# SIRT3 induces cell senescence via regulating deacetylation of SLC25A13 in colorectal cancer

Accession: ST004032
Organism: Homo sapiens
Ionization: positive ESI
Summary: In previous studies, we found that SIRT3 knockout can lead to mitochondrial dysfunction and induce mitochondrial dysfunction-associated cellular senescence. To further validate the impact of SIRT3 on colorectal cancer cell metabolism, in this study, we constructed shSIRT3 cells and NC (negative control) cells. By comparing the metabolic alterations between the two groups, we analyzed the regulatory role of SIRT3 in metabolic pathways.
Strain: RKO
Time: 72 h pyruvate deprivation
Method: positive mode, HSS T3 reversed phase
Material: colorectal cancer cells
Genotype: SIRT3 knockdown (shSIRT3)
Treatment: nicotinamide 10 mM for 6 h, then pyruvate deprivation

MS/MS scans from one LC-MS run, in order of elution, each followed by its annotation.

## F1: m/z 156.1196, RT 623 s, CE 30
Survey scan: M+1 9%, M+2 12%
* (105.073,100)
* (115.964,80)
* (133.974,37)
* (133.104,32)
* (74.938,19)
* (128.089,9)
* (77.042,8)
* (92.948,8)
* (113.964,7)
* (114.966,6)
Unassigned.

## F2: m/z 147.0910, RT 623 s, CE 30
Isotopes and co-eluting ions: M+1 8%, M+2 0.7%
* (147.091,100) <C9H11N2+ (precursor)>
* (79.055,1) <C6H7+ loss of C3H4N2>
* (132.067,1) <C8H8N2+•>
* (106.065,1) <C7H8N+ loss of C2H3N>
Ion formula C9H11N2+; adduct and structure open.

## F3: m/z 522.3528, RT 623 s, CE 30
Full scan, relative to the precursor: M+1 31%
* (184.073,100) <C5H15NO4P+>
* (86.097,7) <C5H12N+>
* (522.353,4) <C26H53NO7P+ (precursor)>
* (185.076,3)
* (125.000,3)
* (104.107,2)
* (60.081,2)
Ion formula C26H53NO7P+; adduct and structure open. Class: Glycerophospholipids.

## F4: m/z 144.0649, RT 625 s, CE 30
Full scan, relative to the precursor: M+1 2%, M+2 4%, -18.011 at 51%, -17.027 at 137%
* (98.060,100) <C5H8NO+ loss of CH2O2>
* (144.065,53) <C6H10NO3+ (precursor)>
* (121.966,49)
* (99.044,23) <C5H7O2+ loss of CH3NO>
* (98.096,17)
* (70.066,13) <C4H8N+ loss of C2H2O3>
* (120.965,11)
* (71.050,8) <C4H7O+ loss of C2H3NO2>
* (62.930,7)
* (127.038,7) <C6H7O3+ loss of NH3>
Ion formula C6H10NO3+; adduct and structure open.

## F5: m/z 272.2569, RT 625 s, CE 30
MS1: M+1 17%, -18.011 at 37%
* (254.247,100) <C16H32NO+ loss of H2O>
* (272.257,30) <C16H34NO2+ (precursor)>
* (255.250,14)
* (224.236,7) <C15H30N+ loss of CH4O2>
* (100.076,4) <C5H10NO+ loss of C11H24O>
* (236.236,4) <C16H30N+ loss of 2 H2O>
* (86.060,4) <C4H8NO+ loss of C12H26O>
* (56.050,3)
* (95.086,3)
* (69.070,3)
Likely formula C16H33NO2 ([M+H]+, ion C16H34NO2+).
Chance of each structure for C16H33NO2 [M+H]+: 0.11 CCCCCCCCCCCCN1CCOC(O)C1 (in silico); 0.89 none of these

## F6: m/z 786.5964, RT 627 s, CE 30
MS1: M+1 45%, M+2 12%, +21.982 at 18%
* (184.073,100) <C5H15NO4P+>
* (86.097,9) <C5H12N+>
* (786.596,4) <C44H85NO8P+ (precursor)>
* (124.999,4)
* (185.076,3)
* (60.081,2)
Fragments are those of a phosphatidylcholine. Mass fits PC 36:2, C44H84NO8P, as [M+H]+.

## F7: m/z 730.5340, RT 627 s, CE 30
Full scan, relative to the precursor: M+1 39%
* (184.073,100) <C5H15NO4P+>
* (86.097,8) <C5H12N+>
* (730.534,4) <C40H77NO8P+ (precursor)>
* (124.999,3)
* (185.076,3)
* (60.081,2)
phosphatidylcholine; PC 32:2; C40H76NO8P; [M+H]+. Sum composition; the individual chains are not resolved.

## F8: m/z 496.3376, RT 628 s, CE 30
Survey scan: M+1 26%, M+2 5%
* (184.073,100) <C5H15NO4P+>
* (104.107,78) <C5H14NO+>
* (496.337,31) <C24H51NO7P+ (precursor)>
* (86.097,15) <C5H12N+>
* (478.327,7) <C24H49NO6P+ loss of H2O>
* (125.000,6) <C2H6O4P+>
* (60.081,5) <C3H10N+>
* (185.076,3)
* (313.272,3)
* (105.110,2)
Level 3: LPC 16:0 | C24H50NO7P | [M+H]+.

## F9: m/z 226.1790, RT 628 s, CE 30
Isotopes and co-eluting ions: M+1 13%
* (226.179,100) <C13H24NO2+ (precursor)>
* (180.174,56) <C12H22N+ loss of CH2O2>
* (163.147,29) <C12H19+ loss of CH5NO2>
* (83.086,23) <C6H11+ loss of C7H13NO2>
* (81.070,21) <C6H9+ loss of C7H15NO2>
* (95.086,19) <C7H11+ loss of C6H13NO2>
* (97.101,15) <C7H13+ loss of C6H11NO2>
* (107.086,14) <C8H11+ loss of C5H13NO2>
* (181.158,13) <C12H21O+ loss of CH3NO>
* (121.101,12) <C9H13+ loss of C4H11NO2>
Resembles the [M+H-H2O]+ spectrum of FA 13:1;O2 (m/z 227.1642); the precursor differs by +HN -O. Ion formula C13H24NO2+. Suggests O replaced by NH (such as acid to amide). Treat the relationship as a lead only.

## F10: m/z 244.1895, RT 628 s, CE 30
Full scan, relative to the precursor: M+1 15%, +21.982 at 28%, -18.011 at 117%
* (226.179,100) <C13H24NO2+ loss of H2O>
* (180.174,23) <C12H22N+ loss of CH2O2 + H2O>
* (227.183,12)
* (163.147,12) <C12H19+ loss of CH7NO3>
* (81.070,7) <C6H9+ loss of C7H17NO3>
* (83.086,7) <C6H11+ loss of C7H15NO3>
* (62.061,6) <C2H8NO+ loss of C11H18O2>
* (95.086,5) <C7H11+ loss of C6H15NO3>
* (181.158,5) <C12H21O+ loss of CH5NO2>
* (97.101,5) <C7H13+ loss of C6H13NO3>
Likely formula C13H25NO3 ([M+H]+, ion C13H26NO3+). Class: Fatty Acyls.
Chance of each structure for C13H25NO3 [M+H]+: 0.21 13-amino-13-oxotridecanoic acid, NC(=O)CCCCCCCCCCCC(=O)O (in silico); 0.79 none of these

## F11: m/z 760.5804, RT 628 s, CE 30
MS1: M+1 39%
* (184.073,100) <C5H15NO4P+>
* (86.097,8) <C5H12N+>
* (760.581,4) <C42H83NO8P+ (precursor)>
* (124.999,3)
* (185.076,3)
* (60.081,2)
[M+H]+ of PC 34:1, C42H82NO8P (rule-based lipid annotation).

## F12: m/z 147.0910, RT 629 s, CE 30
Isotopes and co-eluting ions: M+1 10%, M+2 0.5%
* (147.091,100) <C9H11N2+ (precursor)>
* (132.068,1) <C8H8N2+•>
* (79.055,1) <C6H7+ loss of C3H4N2>
* (123.964,1)
* (106.065,1) <C7H8N+ loss of C2H3N>
Ion formula C9H11N2+; adduct and structure open.

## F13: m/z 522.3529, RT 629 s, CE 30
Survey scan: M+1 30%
* (184.073,100) <C5H15NO4P+>
* (86.097,8) <C5H12N+>
* (522.353,4) <C26H53NO7P+ (precursor)>
* (124.999,4)
* (185.076,3)
* (104.107,2)
* (60.081,2)
Level 3: LPC 18:1 | C26H52NO7P | [M+H]+. The chain is known only by its carbons and double bonds.

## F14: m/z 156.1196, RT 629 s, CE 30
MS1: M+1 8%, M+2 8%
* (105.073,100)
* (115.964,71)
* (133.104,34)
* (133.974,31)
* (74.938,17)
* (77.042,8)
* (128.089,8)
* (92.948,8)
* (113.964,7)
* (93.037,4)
No confident match or formula.

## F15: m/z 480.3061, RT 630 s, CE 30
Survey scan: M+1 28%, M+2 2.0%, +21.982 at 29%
* (339.288,100) <C21H39O3+ loss of C2H8NO4P>
* (62.061,20) <C2H8NO+>
* (340.291,18)
* (308.293,10) <C20H38NO+ loss of C3H9O6P>
* (69.070,6) <C5H9+>
* (83.086,6) <C6H11+>
* (95.086,6) <C7H11+>
* (155.010,6) <C3H8O5P+>
* (81.070,5) <C6H9+>
* (97.101,5) <C7H13+>
Level 3: LPE 18:1 | C23H46NO7P | [M+H]+.

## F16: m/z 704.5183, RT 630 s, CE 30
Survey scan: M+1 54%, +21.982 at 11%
* (184.073,100) <C5H15NO4P+>
* (86.097,8) <C5H12N+>
* (185.076,5)
* (124.999,3)
* (704.516,3) <C38H75NO8P+ (precursor)>
* (60.081,2)
* (104.107,1)
[M+H]+ of PC 30:1, C38H74NO8P (rule-based lipid annotation). Only the total of carbons and double bonds is known.

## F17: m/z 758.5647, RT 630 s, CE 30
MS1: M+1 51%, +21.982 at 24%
* (184.073,100) <C5H15NO4P+>
* (86.097,8) <C5H12N+>
* (758.565,4) <C42H81NO8P+ (precursor)>
* (124.999,4)
* (185.076,3)
* (60.081,2)
Level 3: PC 34:2 | C42H80NO8P | [M+H]+.

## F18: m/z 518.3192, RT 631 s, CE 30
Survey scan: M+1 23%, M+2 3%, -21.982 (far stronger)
* (104.107,100) <C5H14NO+>
* (459.246,71) <C21H41NaO7P+ loss of C3H9N>
* (518.319,32) <C24H50NNaO7P+ (precursor)>
* (146.981,19) <C2H5NaO4P+>
* (86.097,17) <C5H12N+>
* (460.249,12)
* (313.272,11)
* (105.110,4)
* (51.028,3)
* (314.275,2)
[M+Na]+ of LPC 16:0, C24H50NO7P; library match, given at the level the spectrum supports. (lysophosphatidylcholine)

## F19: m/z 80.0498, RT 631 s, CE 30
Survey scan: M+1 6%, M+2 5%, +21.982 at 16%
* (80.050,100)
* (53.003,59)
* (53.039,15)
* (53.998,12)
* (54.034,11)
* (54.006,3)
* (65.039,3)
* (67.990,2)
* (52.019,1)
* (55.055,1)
No annotation.

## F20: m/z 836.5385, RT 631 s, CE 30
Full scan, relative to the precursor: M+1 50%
* (651.531,100)
* (652.534,33)
* (95.086,18) <C7H11+>
* (71.086,17) <C5H11+>
* (81.070,16) <C6H9+>
* (91.054,15) <C7H7+>
* (67.055,15) <C5H7+>
* (184.073,15)
* (93.070,12) <C7H9+>
* (79.055,12) <C6H7+>
PS 40:6, C46H78NO10P, [M+H]+; phosphatidylserine by its class-specific fragments.

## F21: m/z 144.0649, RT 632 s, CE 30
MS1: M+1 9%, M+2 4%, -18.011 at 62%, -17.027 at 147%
* (98.060,100) <C5H8NO+ loss of CH2O2>
* (121.966,50)
* (144.065,49) <C6H10NO3+ (precursor)>
* (99.044,23) <C5H7O2+ loss of CH3NO>
* (98.097,16)
* (70.066,14) <C4H8N+ loss of C2H2O3>
* (120.965,11)
* (84.045,7) <C4H6NO+ loss of C2H4O2>
* (62.930,7)
* (71.050,6) <C4H7O+ loss of C2H3NO2>
Ion formula C6H10NO3+; adduct and structure open.

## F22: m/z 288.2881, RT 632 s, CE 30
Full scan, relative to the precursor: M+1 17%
* (288.288,100) <C17H38NO2+ (precursor)>
* (88.076,5) <C4H10NO+>
* (106.086,5) <C4H12NO2+ loss of C13H26>
* (270.278,4) <C17H36NO+ loss of H2O>
* (240.098,3)
* (116.070,2)
* (57.071,2) <C4H9+>
* (184.072,2)
* (70.066,2) <C4H8N+>
* (73.029,2) <C3H5O2+>
Formula only (level 4): C17H37NO2, [M+H]+.

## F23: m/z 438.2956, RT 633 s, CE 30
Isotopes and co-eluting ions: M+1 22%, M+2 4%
* (266.283,100) <C18H36N+ loss of C3H9O6P>
* (284.293,42) <C18H38NO+ loss of C3H7O5P>
* (438.296,42) <C21H45NO6P+ (precursor)>
* (420.285,21) <C21H43NO5P+ loss of H2O>
* (267.286,14)
* (84.081,7) <C5H10N+>
* (364.259,7)
* (285.297,7)
* (155.010,6) <C3H8O5P+>
* (421.289,3)
Lipid LPE O-16:1 (C21H44NO6P, [M+H]+), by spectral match. The chain is known only by its carbons and double bonds. Compound class: ether lysophosphatidylethanolamine.

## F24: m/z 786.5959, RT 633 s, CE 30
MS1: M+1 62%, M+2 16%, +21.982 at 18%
* (184.073,100) <C5H15NO4P+>
* (86.097,8) <C5H12N+>
* (786.596,4) <C44H85NO8P+ (precursor)>
* (124.999,4)
* (185.076,3)
* (60.081,2)
PC 36:2, C44H84NO8P, [M+H]+; phosphatidylcholine by its class-specific fragments. Sum composition; the individual chains are not resolved.

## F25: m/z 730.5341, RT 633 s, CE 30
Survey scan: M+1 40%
* (184.073,100) <C5H15NO4P+>
* (86.097,8) <C5H12N+>
* (730.534,4) <C40H77NO8P+ (precursor)>
* (124.999,3)
* (185.076,3)
* (60.081,2)
[M+H]+ of PC 32:2, C40H76NO8P (rule-based lipid annotation).

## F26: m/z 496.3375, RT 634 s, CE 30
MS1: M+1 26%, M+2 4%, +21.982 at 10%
* (184.073,100) <C5H15NO4P+>
* (104.107,75) <C5H14NO+>
* (496.338,30) <C24H51NO7P+ (precursor)>
* (86.097,15) <C5H12N+>
* (478.327,7) <C24H49NO6P+ loss of H2O>
* (60.081,5) <C3H10N+>
* (125.000,5) <C2H6O4P+>
* (185.076,4)
* (313.272,3)
* (105.110,3)
Level 3: LPC 16:0 | C24H50NO7P | [M+H]+.

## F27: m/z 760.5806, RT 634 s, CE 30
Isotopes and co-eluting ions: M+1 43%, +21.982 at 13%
* (184.073,100) <C5H15NO4P+>
* (86.097,8) <C5H12N+>
* (760.581,4) <C42H83NO8P+ (precursor)>
* (185.076,3)
* (124.999,3)
* (60.081,2)
[M+H]+ of PC 34:1, C42H82NO8P (rule-based lipid annotation). Sum composition; the individual chains are not resolved.

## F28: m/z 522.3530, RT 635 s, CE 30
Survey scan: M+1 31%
* (184.073,100) <C5H15NO4P+>
* (86.097,7) <C5H12N+>
* (124.999,3)
* (522.353,3) <C26H53NO7P+ (precursor)>
* (185.076,3)
* (104.107,2)
* (60.081,2)
LPC 18:1, C26H52NO7P, [M+H]+; lysophosphatidylcholine by its class-specific fragments.

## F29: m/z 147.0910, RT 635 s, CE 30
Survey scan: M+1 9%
* (147.091,100) <C9H11N2+ (precursor)>
* (132.068,1) <C8H8N2+•>
* (79.055,1) <C6H7+ loss of C3H4N2>
* (106.065,1) <C7H8N+ loss of C2H3N>
Ion formula C9H11N2+; adduct and structure open.

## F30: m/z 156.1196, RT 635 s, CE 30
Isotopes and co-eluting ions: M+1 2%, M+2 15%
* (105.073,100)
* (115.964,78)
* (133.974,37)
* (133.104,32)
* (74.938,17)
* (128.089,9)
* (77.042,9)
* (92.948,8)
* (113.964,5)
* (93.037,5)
Not annotated.
